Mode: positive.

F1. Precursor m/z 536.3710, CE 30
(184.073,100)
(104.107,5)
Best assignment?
Fragments are those of a lysophosphatidylcholine. Mass fits LPC 19:1, C27H54NO7P, as [M+H]+. Retention time: 3.6 min.
Peaks:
  m/z 184.073 C5H15NO4P+
  m/z 104.107 C5H14NO+

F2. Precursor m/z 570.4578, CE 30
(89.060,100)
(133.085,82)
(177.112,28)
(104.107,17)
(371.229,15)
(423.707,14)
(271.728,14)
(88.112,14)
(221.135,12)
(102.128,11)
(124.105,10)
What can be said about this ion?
Likely formula C29H60O9 ([M+NH4]+, ion C29H64NO9+). Likely class: Organooxygen compounds. Retention time: 3.5 min.
Peaks:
  m/z 177.112 C8H17O4+
  m/z 133.085 C6H13O3+
  m/z 89.060 C4H9O2+
Chance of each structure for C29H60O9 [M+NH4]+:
  0.26 CCCCCCCCCCCC(C)OCCOCCOCCOCCOCCOCCOCCOCCO
  0.14 CCCCCCCCCCCCCOCCOCCOCCOCCOCCOCCOCCOCCO
  0.04 CCCCCCCCCCC(CC)OCCOCCOCCOCCOCCOCCOCCOCCO (in silico)
  0.03 CCCCCCC(CCCCCC)OCCOCCOCCOCCOCCOCCOCCOCCO (in silico)
  0.53 something else

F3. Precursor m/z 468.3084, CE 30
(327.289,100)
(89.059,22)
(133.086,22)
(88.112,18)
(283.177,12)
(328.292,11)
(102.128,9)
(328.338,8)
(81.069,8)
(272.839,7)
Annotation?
Composition C22H47NO7P+; not identified further. Likely class: Glycerophospholipids. Retention time: 3.5 min.
Peaks:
  m/z 327.289 C20H39O3+ loss of C2H8NO4P
  m/z 133.086 C6H13O3+
  m/z 102.128 C6H16N+
  m/z 89.059 C4H9O2+
  m/z 88.112 C5H14N+
  m/z 81.069 C6H9+

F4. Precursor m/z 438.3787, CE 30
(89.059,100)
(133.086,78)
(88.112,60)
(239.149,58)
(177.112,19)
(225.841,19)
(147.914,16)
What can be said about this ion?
Composition C23H52NO6+; not identified further. Likely class: Organooxygen compounds. Retention time: 3.6 min.
Peaks:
  m/z 239.149 C10H23O6+ loss of C13H29N

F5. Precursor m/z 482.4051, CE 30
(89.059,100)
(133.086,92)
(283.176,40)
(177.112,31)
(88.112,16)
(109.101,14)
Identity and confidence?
Likely formula C25H52O7 ([M+NH4]+, ion C25H56NO7+). Likely class: Organooxygen compounds. Retention time: 3.6 min.
Peaks:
  m/z 283.176 C12H27O7+ loss of C13H29N
  m/z 109.101 C8H13+
Chance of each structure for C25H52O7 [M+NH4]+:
  0.28 CCCCCCCCCCCCCOCCOCCOCCOCCOCCOCCO
  0.06 CCCCCCCCCCCC(C)OCCOCCOCCOCCOCCOCCO (in silico)
  0.66 something else

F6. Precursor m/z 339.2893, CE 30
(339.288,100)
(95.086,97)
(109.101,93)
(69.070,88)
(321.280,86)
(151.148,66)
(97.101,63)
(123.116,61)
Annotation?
Composition C21H39O3+; not identified further. May be an in-source fragment. Retention time: 3.5 min.
Peaks:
  m/z 339.288 C21H39O3+ precursor
  m/z 151.148 C11H19+ loss of C10H20O3
  m/z 123.116 C9H15+
  m/z 109.101 C8H13+
  m/z 97.101 C7H13+
  m/z 95.086 C7H11+
  m/z 69.070 C5H9+

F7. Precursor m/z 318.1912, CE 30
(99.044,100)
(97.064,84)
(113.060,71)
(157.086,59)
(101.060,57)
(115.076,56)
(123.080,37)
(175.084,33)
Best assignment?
Composition C15H28NO6+; not identified further. Retention time: 3.6 min.
Peaks:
  m/z 157.086 C8H13O3+ loss of C7H15NO3
  m/z 123.080 C8H11O+ loss of C7H17NO5
  m/z 115.076 C6H11O2+
  m/z 113.060 C6H9O2+
  m/z 101.060 C5H9O2+
  m/z 99.044 C5H7O2+
  m/z 97.064 C6H9O+

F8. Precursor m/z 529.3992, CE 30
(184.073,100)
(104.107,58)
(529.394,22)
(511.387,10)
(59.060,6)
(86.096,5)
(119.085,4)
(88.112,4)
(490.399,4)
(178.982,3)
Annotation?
Formula only (level 4): ion C32H53N2O4+; adduct uncertain. Retention time: 3.6 min.
Peaks:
  m/z 529.394 C32H53N2O4+ precursor
  m/z 184.073 C9H12O4+•
  m/z 119.085 C9H11+
  m/z 104.107 C5H14NO+
  m/z 88.112 C5H14N+
  m/z 86.096 C5H12N+
  m/z 59.060 C2H7N2+

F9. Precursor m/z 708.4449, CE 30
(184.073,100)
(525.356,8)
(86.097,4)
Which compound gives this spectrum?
Not annotated. Retention time: 3.6 min.

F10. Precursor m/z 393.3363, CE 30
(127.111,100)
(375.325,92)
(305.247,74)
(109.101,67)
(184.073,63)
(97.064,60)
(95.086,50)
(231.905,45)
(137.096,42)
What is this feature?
Formula only (level 4): ion C25H45O3+; adduct uncertain. Retention time: 3.6 min.
Peaks:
  m/z 375.325 C25H43O2+ loss of H2O
  m/z 305.247 C20H33O2+ loss of C5H12O
  m/z 137.096 C9H13O+
  m/z 127.111 C8H15O+
  m/z 109.101 C8H13+
  m/z 97.064 C6H9O+
  m/z 95.086 C7H11+

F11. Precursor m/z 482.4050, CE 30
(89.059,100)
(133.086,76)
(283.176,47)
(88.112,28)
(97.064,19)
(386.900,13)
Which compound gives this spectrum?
Composition C25H56NO7+; not identified further. Retention time: 3.5 min.
Peaks:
  m/z 97.064 C6H9O+

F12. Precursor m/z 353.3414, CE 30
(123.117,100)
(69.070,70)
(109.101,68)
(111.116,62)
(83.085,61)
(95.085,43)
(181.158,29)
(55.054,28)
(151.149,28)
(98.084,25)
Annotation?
Composition C23H45O2+; not identified further. Retention time: 3.5 min.
Peaks:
  m/z 181.158 C12H21O+ loss of C11H24O
  m/z 151.149 C11H19+
  m/z 123.117 C9H15+
  m/z 111.116 C8H15+
  m/z 109.101 C8H13+
  m/z 95.085 C7H11+
  m/z 83.085 C6H11+
  m/z 69.070 C5H9+
  m/z 55.054 C4H7+

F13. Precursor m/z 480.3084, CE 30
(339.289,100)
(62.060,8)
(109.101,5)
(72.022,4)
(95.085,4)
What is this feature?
Lipid: LPE 18:1 (C23H46NO7P, [M+H]+). The chain is known only by its carbons and double bonds. Retention time: 3.5 min.
Peaks:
  m/z 339.289 C21H39O3+ loss of C2H8NO4P
  m/z 109.101 C8H13+
  m/z 95.085 C7H11+
  m/z 62.060 C2H8NO+

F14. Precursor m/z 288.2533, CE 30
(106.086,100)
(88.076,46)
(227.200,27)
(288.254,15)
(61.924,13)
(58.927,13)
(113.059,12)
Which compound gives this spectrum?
[M+H]+ of C16H33NO3: Lauryl diethanolamide, CCCCCCCCCCCC(=O)N(CCO)CCO, or an isomer much like it. Likely class: Fatty Acyls. Retention time: 3.6 min.
Peaks:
  m/z 288.254 C16H34NO3+ precursor
  m/z 227.200 C14H27O2+ loss of C2H7NO
  m/z 113.059 C6H9O2+ loss of C10H25NO
  m/z 106.086 C4H12NO2+ loss of C12H22O
  m/z 88.076 C4H10NO+
Chance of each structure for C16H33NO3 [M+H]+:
  0.16 Lauryl diethanolamide, CCCCCCCCCCCC(=O)N(CCO)CCO
  0.84 something else

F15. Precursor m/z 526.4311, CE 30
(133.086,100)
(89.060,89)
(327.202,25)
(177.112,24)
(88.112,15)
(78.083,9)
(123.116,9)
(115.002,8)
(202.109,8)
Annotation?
Likely formula C27H56O8 ([M+NH4]+, ion C27H60NO8+). Likely class: Organooxygen compounds. Retention time: 3.6 min.
Peaks:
  m/z 327.202 C14H31O8+ loss of C13H29N
  m/z 115.002 C4H3O4+
Chance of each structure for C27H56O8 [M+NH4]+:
  0.19 CCCCCCCCCCCCCOCCOCCOCCOCCOCCOCCOCCO
  0.10 CCCCCCCCCCCC(C)OCCOCCOCCOCCOCCOCCOCCO (in silico)
  0.71 something else

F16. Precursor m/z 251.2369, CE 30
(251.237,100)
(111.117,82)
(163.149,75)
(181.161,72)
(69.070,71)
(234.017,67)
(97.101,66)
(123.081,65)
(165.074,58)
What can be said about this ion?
Composition C17H31O+; not identified further. Retention time: 3.6 min.
Peaks:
  m/z 251.237 C17H31O+ precursor
  m/z 163.149 C12H19+ loss of C5H12O
  m/z 123.081 C8H11O+ loss of C9H20
  m/z 111.117 C8H15+ loss of C9H16O
  m/z 97.101 C7H13+ loss of C10H18O
  m/z 69.070 C5H9+ loss of C12H22O

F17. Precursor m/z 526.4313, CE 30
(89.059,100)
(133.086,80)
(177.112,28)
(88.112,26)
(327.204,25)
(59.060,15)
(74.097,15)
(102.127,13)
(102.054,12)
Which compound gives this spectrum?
Composition C27H60NO8+; not identified further. Likely class: Organooxygen compounds. Retention time: 3.5 min.

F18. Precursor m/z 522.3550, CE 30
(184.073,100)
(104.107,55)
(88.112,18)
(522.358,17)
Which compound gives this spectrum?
Composition C26H53NO7P+; not identified further. Likely class: Glycerophospholipids. Retention time: 3.5 min.
Peaks:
  m/z 522.358 C26H53NO7P+ precursor
  m/z 184.073 C5H15NO4P+
  m/z 104.107 C5H14NO+
  m/z 88.112 C5H14N+

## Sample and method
Species: Caenorhabditis elegans
Mass spectrometer: Thermo Orbitrap ID-X Tribrid
Sample metadata: time: day 1 adult; method: positive mode lipidomics, C18; material: whole worms (day 1 adults); genotype: osm-8(dr170) mutant; medium: NGM plates with OP50, 51 mM NaCl; sample source: C.Elegans tissue
Dataset: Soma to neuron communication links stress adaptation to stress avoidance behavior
